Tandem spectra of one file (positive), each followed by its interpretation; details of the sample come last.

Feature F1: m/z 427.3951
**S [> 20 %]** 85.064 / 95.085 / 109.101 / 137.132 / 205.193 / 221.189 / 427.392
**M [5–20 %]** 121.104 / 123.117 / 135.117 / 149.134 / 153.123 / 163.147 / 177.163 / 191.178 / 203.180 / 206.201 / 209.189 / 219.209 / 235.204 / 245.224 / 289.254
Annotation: Ion C30H51O+, likely [M+H]+ of C30H50O; structure open. Estimated probability 0.93. RT = 13.6 min.
Annotated peaks: m/z 427.392 C30H51O+ (precursor); m/z 289.254 C20H33O+; m/z 245.224 C18H29+; m/z 235.204 C16H27O+; m/z 221.189 C15H25O+; m/z 219.209 C16H27+; m/z 209.189 C14H25O+; m/z 205.193 C15H25+; m/z 177.163 C13H21+; m/z 137.132 C10H17+; m/z 109.101 C8H13+; m/z 95.085 C7H11+; m/z 85.064 C5H9O+

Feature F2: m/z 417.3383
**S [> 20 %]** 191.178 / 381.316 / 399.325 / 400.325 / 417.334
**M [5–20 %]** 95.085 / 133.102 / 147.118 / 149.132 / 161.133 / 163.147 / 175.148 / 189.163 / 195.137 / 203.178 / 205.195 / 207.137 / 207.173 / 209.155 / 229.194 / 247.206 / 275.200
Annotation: Level 3: related to the [M+H-H2O]+ ion of ChenoDeoxyCholic acid, CC(CCC(=O)O)C1CCC2C3C(O)CC4CC(O)CCC4(C)C3CCC12C, with +C3H6 (+42.0470 Da). Ion formula C27H45O3+. The link is tentative. RT = 13.6 min.
Annotated peaks: m/z 417.334 C27H45O3+ (precursor); m/z 399.325 C27H43O2+ (H2O lost); m/z 381.316 C27H41O+ (2 H2O lost); m/z 275.200 C18H27O2+; m/z 229.194 C17H25+; m/z 209.155 C13H21O2+; m/z 207.173 C14H23O+; m/z 207.137 C13H19O2+; m/z 205.195 C15H25+; m/z 195.137 C12H19O2+; m/z 189.163 C14H21+; m/z 175.148 C13H19+; m/z 161.133 C12H17+; m/z 147.118 C11H15+; m/z 133.102 C10H13+; m/z 95.085 C7H11+

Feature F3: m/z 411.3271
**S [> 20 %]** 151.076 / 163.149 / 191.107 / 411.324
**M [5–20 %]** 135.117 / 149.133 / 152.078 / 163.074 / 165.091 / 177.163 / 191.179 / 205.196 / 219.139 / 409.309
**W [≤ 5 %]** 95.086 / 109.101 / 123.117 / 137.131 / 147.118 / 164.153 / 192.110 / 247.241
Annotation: Ion formula C28H43O2+; adduct and structure open. Class: Prenol lipids. Estimated probability 1.00. RT = 13.7 min.
Annotated peaks: m/z 411.324 C28H43O2+ (precursor); m/z 247.241 C18H31+; m/z 219.139 C14H19O2+; m/z 205.196 C15H25+; m/z 191.107 C12H15O2+; m/z 177.163 C13H21+; m/z 165.091 C10H13O2+; m/z 163.074 C10H11O2+; m/z 151.076 C9H11O2+; m/z 109.101 C8H13+

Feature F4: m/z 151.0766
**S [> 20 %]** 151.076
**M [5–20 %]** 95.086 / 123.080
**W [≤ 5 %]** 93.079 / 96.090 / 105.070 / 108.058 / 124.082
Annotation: Ion formula C9H11O2+; adduct and structure open. Estimated probability 1.00. RT = 13.7 min.
Annotated peaks: m/z 151.076 C9H11O2+ (precursor); m/z 123.080 C8H11O+ (CO lost); m/z 105.070 C8H9+ (CH2O2 lost); m/z 95.086 C7H11+ (C2O2 lost)

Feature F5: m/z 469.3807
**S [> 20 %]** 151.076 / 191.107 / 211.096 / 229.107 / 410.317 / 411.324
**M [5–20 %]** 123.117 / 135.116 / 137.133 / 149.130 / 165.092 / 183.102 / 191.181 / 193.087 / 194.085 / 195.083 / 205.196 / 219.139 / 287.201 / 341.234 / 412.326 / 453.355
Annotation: Ion formula C30H49N2O2+; adduct and structure open. Another ion of the same compound would help confirm this. Estimated probability 0.93. RT = 13.7 min.
Annotated peaks: m/z 411.324 C28H43O2+ (C2H6N2 lost); m/z 287.201 C19H27O2+; m/z 219.139 C14H19O2+; m/z 205.196 C15H25+; m/z 191.107 C12H15O2+; m/z 165.092 C10H13O2+; m/z 151.076 C9H11O2+; m/z 137.133 C10H17+

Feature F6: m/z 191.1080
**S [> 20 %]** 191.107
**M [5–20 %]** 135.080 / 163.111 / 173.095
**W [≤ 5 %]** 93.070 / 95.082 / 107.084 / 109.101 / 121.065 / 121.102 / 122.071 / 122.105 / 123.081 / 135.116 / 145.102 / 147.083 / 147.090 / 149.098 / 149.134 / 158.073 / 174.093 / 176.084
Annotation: Ion formula C12H15O2+; adduct and structure open. Estimated probability 1.00. RT = 13.8 min.
Annotated peaks: m/z 191.107 C12H15O2+ (precursor); m/z 173.095 C12H13O+ (H2O lost); m/z 163.111 C11H15O+ (CO lost); m/z 149.098 C10H13O+ (C2H2O lost); m/z 145.102 C11H13+ (CH2O2 lost); m/z 135.080 C9H11O+ (C3H4O lost); m/z 123.081 C8H11O+ (C4H4O lost); m/z 121.065 C8H9O+ (C4H6O lost); m/z 109.101 C8H13+ (C4H2O2 lost); m/z 107.084 C8H11+ (C4H4O2 lost); m/z 93.070 C7H9+ (C5H6O2 lost)

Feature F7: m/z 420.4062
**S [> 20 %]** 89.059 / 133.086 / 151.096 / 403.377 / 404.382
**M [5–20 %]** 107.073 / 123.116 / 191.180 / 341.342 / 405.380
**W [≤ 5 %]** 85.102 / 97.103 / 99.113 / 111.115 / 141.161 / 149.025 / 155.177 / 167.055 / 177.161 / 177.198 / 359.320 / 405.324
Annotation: Ion C24H54NO4+, likely [M+NH4]+ of C24H50O4; structure open. Estimated probability 0.96. RT = 13.8 min.
Annotated peaks: m/z 403.377 C24H51O4+ (NH3 lost); m/z 341.342 C22H45O2+ (C2H9NO2 lost); m/z 151.096 C6H15O4+; m/z 97.103 C7H13+; m/z 85.102 C6H13+
Structure candidates for C24H50O4 [M+NH4]+, most likely first: 2-[2-(2-octadecoxyethoxy)ethoxy]ethanol, CCCCCCCCCCCCCCCCCCOCCOCCOCCO, p=0.50; CC(C)CCCCCCCCCCCCCCCOCCOCCOCCO (in silico), p=0.03; something else, p=0.47

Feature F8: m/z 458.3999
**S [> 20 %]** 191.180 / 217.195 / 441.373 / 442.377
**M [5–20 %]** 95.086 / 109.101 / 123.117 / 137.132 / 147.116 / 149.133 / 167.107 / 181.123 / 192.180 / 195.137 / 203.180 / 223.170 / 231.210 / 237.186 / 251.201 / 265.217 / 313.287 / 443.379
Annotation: Ion formula C30H52NO2+; adduct and structure open. Estimated probability 0.99. RT = 14.0 min.
Annotated peaks: m/z 441.373 C30H49O2+ (NH3 lost); m/z 313.287 C23H37+; m/z 265.217 C17H29O2+; m/z 251.201 C16H27O2+; m/z 237.186 C15H25O2+; m/z 231.210 C17H27+; m/z 223.170 C14H23O2+; m/z 217.195 C16H25+; m/z 195.137 C12H19O2+; m/z 181.123 C11H17O2+; m/z 167.107 C10H15O2+; m/z 147.116 C11H15+; m/z 137.132 C10H17+; m/z 109.101 C8H13+; m/z 95.086 C7H11+

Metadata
Sample origin: Euphorbia platyclada
MS platform: Maxis II q-TOF
Preparation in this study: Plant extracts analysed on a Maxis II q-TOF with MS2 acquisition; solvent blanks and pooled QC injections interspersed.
Run details: material: stem
Dataset: Various plant parts
MassIVE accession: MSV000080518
